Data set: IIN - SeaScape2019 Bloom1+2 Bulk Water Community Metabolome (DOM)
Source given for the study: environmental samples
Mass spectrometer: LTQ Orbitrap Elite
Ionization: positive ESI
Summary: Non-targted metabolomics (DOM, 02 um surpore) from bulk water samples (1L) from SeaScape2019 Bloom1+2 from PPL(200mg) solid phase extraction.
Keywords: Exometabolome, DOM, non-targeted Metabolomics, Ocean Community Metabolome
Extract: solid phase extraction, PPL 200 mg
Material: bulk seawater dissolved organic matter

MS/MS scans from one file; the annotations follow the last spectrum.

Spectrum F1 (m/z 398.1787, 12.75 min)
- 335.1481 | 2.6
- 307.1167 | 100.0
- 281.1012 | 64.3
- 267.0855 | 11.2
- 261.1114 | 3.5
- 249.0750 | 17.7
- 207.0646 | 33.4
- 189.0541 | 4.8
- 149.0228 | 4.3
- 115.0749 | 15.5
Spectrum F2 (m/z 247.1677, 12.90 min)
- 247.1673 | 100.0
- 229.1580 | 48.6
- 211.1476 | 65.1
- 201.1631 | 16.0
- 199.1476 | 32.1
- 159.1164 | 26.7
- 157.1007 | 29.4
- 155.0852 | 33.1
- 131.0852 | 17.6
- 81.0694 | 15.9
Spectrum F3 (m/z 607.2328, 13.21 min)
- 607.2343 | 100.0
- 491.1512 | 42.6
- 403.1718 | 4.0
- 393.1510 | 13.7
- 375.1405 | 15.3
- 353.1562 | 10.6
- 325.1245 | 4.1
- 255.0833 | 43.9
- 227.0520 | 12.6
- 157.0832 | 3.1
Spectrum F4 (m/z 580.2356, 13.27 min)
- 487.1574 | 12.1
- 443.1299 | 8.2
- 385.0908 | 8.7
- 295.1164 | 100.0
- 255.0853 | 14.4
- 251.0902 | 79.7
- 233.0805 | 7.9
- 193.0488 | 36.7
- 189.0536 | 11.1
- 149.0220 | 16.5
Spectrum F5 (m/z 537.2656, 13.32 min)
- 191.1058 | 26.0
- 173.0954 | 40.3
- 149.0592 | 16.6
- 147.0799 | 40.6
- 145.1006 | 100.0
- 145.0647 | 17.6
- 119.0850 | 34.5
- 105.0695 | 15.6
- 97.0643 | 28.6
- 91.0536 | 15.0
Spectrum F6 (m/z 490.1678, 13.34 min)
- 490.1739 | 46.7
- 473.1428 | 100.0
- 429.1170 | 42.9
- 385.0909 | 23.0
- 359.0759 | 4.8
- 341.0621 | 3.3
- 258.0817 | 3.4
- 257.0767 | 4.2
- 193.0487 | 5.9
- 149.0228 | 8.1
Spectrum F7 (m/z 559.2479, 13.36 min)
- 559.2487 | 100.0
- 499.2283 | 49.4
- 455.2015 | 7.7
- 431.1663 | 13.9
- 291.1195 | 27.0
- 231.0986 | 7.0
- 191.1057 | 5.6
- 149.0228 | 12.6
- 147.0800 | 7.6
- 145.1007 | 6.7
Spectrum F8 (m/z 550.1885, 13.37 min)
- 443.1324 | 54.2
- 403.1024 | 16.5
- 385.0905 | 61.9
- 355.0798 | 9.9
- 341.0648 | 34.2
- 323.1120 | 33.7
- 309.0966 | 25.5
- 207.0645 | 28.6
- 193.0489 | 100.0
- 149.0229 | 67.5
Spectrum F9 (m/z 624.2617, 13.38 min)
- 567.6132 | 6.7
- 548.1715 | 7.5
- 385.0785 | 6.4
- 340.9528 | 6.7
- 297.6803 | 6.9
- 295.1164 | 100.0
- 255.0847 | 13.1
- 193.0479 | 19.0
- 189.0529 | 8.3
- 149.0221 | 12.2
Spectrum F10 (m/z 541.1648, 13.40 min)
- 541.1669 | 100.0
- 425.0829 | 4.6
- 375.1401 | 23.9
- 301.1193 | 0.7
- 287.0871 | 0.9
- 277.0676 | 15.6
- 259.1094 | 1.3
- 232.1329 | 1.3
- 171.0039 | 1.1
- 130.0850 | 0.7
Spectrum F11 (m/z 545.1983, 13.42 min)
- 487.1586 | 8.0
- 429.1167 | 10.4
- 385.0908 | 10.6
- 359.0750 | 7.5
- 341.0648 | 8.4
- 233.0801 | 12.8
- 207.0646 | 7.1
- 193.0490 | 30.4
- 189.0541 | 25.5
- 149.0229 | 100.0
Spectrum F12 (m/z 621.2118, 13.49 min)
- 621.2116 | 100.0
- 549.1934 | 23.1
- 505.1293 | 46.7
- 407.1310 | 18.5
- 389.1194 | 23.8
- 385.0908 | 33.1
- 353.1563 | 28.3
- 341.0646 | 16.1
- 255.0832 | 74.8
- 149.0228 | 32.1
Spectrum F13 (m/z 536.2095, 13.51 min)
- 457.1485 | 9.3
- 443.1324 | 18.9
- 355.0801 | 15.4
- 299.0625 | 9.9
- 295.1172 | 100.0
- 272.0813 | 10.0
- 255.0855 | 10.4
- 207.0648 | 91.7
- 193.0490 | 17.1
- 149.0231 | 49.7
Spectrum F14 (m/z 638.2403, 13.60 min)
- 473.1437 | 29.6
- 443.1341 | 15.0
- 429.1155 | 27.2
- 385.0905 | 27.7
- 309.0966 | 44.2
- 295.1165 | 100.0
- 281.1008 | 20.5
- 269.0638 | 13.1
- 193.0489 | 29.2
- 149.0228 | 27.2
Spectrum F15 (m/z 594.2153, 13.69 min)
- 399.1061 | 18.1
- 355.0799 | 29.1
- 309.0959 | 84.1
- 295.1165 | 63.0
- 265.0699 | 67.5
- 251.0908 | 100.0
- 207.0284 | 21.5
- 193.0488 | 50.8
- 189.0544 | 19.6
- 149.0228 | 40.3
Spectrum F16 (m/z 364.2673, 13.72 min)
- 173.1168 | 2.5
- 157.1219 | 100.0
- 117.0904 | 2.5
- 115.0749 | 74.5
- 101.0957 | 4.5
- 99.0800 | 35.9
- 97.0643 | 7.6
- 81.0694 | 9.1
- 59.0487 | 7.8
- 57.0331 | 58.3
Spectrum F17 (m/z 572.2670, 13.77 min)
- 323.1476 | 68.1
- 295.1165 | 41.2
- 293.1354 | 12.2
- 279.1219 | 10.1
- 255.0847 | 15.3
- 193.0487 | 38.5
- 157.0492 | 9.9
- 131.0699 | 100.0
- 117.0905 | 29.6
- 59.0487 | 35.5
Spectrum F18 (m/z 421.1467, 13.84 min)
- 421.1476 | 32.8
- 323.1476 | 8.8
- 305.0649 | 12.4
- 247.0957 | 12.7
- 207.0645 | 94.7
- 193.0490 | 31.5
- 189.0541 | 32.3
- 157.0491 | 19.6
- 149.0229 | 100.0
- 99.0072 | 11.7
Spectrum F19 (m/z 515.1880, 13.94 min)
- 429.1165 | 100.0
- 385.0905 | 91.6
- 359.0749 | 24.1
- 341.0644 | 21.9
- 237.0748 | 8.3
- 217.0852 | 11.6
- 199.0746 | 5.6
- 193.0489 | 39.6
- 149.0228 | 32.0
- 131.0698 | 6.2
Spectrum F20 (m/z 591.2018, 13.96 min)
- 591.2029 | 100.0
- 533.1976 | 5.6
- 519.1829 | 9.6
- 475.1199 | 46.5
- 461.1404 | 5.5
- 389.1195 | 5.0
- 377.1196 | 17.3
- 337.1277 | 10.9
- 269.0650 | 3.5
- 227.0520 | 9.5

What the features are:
F1 (398.1787): Likely formula C19H24O8 ([M+NH4]+, ion C19H28NO8+).
Peak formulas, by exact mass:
  307.1167 C16H19O6+
  281.1012 C14H17O6+
  267.0855 C13H15O6+
  249.0750 C13H13O5+
  207.0646 C11H11O4+
  189.0541 C11H9O3+
  149.0228 C8H5O3+
  115.0749 C6H11O2+
F2 (247.1677): Ion formula C16H23O2+; adduct and structure open.
Peak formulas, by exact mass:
  247.1673 C16H23O2+ precursor
  229.1580 C16H21O+
  211.1476 C16H19+
  201.1631 C15H21+
  199.1476 C15H19+
  159.1164 C12H15+
  157.1007 C12H13+
  131.0852 C10H11+
  81.0694 C6H9+
F3 (607.2328): Likely formula C28H40O13 ([M+Na]+, ion C28H40NaO13+).
Peak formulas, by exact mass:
  607.2343 C28H40NaO13+ precursor
  491.1512 C22H28NaO11+
  403.1718 C20H28NaO7+
  393.1510 C18H26NaO8+
  375.1405 C18H24NaO7+
  353.1562 C16H26NaO7+
  325.1245 C14H22NaO7+
  255.0833 C10H16NaO6+
  227.0520 C8H12NaO6+
  157.0832 C6H14NaO3+
F4 (580.2356): Likely formula C28H34O12 ([M+NH4]+, ion C28H38NO12+).
Peak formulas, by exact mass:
  487.1574 C25H27O10+
  295.1164 C15H19O6+
  255.0853 C12H15O6+
  251.0902 C13H15O5+
  233.0805 C13H13O4+
  193.0488 C10H9O4+
  189.0536 C11H9O3+
  149.0220 C8H5O3+
F5 (537.2656): Ion formula C28H41O10+; adduct and structure open.
Peak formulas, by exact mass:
  191.1058 C12H15O2+
  173.0954 C12H13O+
  149.0592 C9H9O2+
  147.0799 C10H11O+
  145.1006 C11H13+
  145.0647 C10H9O+
  119.0850 C9H11+
  105.0695 C8H9+
  97.0643 C6H9O+
  91.0536 C7H7+
F6 (490.1678): Likely formula C24H24O10 ([M+NH4]+, ion C24H28NO10+). Class: Carboxylic acids and derivatives.
Peak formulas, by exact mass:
  490.1739 C24H28NO10+ precursor
  473.1428 C24H25O10+
  429.1170 C22H21O9+
  385.0909 C20H17O8+
  193.0487 C10H9O4+
  149.0228 C8H5O3+
Possible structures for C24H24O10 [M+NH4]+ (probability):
  O=C1OCCOCCOC(=O)c2ccc(cc2)C(=O)OCCOCCOC(=O)c2ccc1cc2: 0.22
  O=C1OCCOCCOC(=O)c2cccc(c2)C(=O)OCCOCCOC(=O)c2cccc1c2: 0.13
  O=C1OCCOCCOC(=O)c2ccccc2C(=O)OCCOCCOC(=O)c2ccccc21: 0.05
  none of these: 0.60
F7 (559.2479): Ion formula C28H40NaO10+; adduct and structure open.
Peak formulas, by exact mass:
  559.2487 C28H40NaO10+ precursor
  499.2283 C26H36NaO8+
  455.2015 C24H32NaO7+
  431.1663 C21H28NaO8+
  291.1195 C14H20NaO5+
  231.0986 C12H16NaO3+
  191.1057 C12H15O2+
  149.0228 C8H5O3+
  147.0800 C10H11O+
  145.1007 C11H13+
F8 (550.1885): Ion formula C26H32NO12+; adduct and structure open.
Peak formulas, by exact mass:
  443.1324 C23H23O9+
  403.1024 C23H17NO6+•
  385.0905 C20H17O8+
  355.0798 C19H15O7+
  341.0648 C18H13O7+
  323.1120 C16H19O7+
  309.0966 C15H17O7+
  207.0645 C11H11O4+
  193.0489 C10H9O4+
  149.0229 C8H5O3+
F9 (624.2617): Likely formula C30H38O13 ([M+NH4]+, ion C30H42NO13+). This ion alone may not settle the call.
Peak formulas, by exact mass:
  295.1164 C15H19O6+
  255.0847 C12H15O6+
  193.0479 C10H9O4+
  189.0529 C11H9O3+
  149.0221 C8H5O3+
F10 (541.1648): Likely formula C26H30O11 ([M+Na]+, ion C26H30NaO11+).
Peak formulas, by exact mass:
  541.1669 C26H30NaO11+ precursor
  425.0829 C20H18NaO9+
  375.1401 C18H24NaO7+
  277.0676 C12H14NaO6+
F11 (545.1983): Ion formula C28H33O11+; adduct and structure open.
Peak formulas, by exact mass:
  487.1586 C25H27O10+
  429.1167 C22H21O9+
  385.0908 C20H17O8+
  359.0750 C18H15O8+
  341.0648 C18H13O7+
  233.0801 C13H13O4+
  207.0646 C11H11O4+
  193.0490 C10H9O4+
  189.0541 C11H9O3+
  149.0229 C8H5O3+
F12 (621.2118): Likely formula C28H38O14 ([M+Na]+, ion C28H38NaO14+). Class: Carboxylic acids and derivatives.
Peak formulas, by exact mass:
  621.2116 C28H38NaO14+ precursor
  505.1293 C22H26NaO12+
  407.1310 C20H23O9+
  389.1194 C18H22NaO8+
  353.1563 C16H26NaO7+
  341.0646 C18H13O7+
  255.0832 C10H16NaO6+
  149.0228 C8H5O3+
F13 (536.2095): Likely formula C26H30O11 ([M+NH4]+, ion C26H34NO11+).
Peak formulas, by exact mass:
  457.1485 C24H25O9+
  443.1324 C23H23O9+
  295.1172 C15H19O6+
  272.0813 C19H12O2+•
  255.0855 C12H15O6+
  207.0648 C11H11O4+
  193.0490 C10H9O4+
  149.0231 C8H5O3+
F14 (638.2403): Likely formula C30H36O14 ([M+NH4]+, ion C30H40NO14+). Class: Carboxylic acids and derivatives.
Peak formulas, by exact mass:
  473.1437 C24H25O10+
  429.1155 C22H21O9+
  385.0905 C20H17O8+
  309.0966 C15H17O7+
  295.1165 C15H19O6+
  281.1008 C14H17O6+
  269.0638 C12H13O7+
  193.0489 C10H9O4+
  149.0228 C8H5O3+
F15 (594.2153): Likely formula C28H32O13 ([M+NH4]+, ion C28H36NO13+).
Peak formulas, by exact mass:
  399.1061 C21H19O8+
  355.0799 C19H15O7+
  309.0959 C15H17O7+
  295.1165 C15H19O6+
  265.0699 C13H13O6+
  251.0908 C13H15O5+
  207.0284 C10H7O5+
  193.0488 C10H9O4+
  189.0544 C11H9O3+
  149.0228 C8H5O3+
F16 (364.2673): Likely formula C18H34O6 ([M+NH4]+, ion C18H38NO6+).
Peak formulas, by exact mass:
  157.1219 C9H17O2+
  115.0749 C6H11O2+
  101.0957 C6H13O+
  99.0800 C6H11O+
  97.0643 C6H9O+
  81.0694 C6H9+
  59.0487 C3H7O+
  57.0331 C3H5O+
F17 (572.2670): Likely formula C27H38O12 ([M+NH4]+, ion C27H42NO12+).
Peak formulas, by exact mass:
  323.1476 C17H23O6+
  295.1165 C15H19O6+
  279.1219 C15H19O5+
  255.0847 C12H15O6+
  193.0487 C10H9O4+
  157.0492 C7H9O4+
  131.0699 C6H11O3+
  117.0905 C6H13O2+
  59.0487 C3H7O+
F18 (421.1467): Ion formula C21H25O9+; adduct and structure open.
Peak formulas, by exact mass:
  421.1476 C21H25O9+ precursor
  323.1476 C17H23O6+
  305.0649 C15H13O7+
  247.0957 C14H15O4+
  207.0645 C11H11O4+
  193.0490 C10H9O4+
  189.0541 C11H9O3+
  157.0491 C7H9O4+
  149.0229 C8H5O3+
  99.0072 C4H3O3+
F19 (515.1880): Ion formula probably C27H31O10+.
Peak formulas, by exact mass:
  429.1165 C22H21O9+
  385.0905 C20H17O8+
  359.0749 C18H15O8+
  341.0644 C18H13O7+
  237.0748 C12H13O5+
  217.0852 C13H13O3+
  199.0746 C13H11O2+
  193.0489 C10H9O4+
  149.0228 C8H5O3+
  131.0698 C6H11O3+
F20 (591.2018): Likely formula C27H36O13 ([M+Na]+, ion C27H36NaO13+).
Peak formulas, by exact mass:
  591.2029 C27H36NaO13+ precursor
  533.1976 C25H34NaO11+
  475.1199 C21H24NaO11+
  461.1404 C21H26NaO10+
  389.1195 C18H22NaO8+
  377.1196 C17H22NaO8+
  337.1277 C17H21O7+
  269.0650 C12H13O7+
  227.0520 C8H12NaO6+
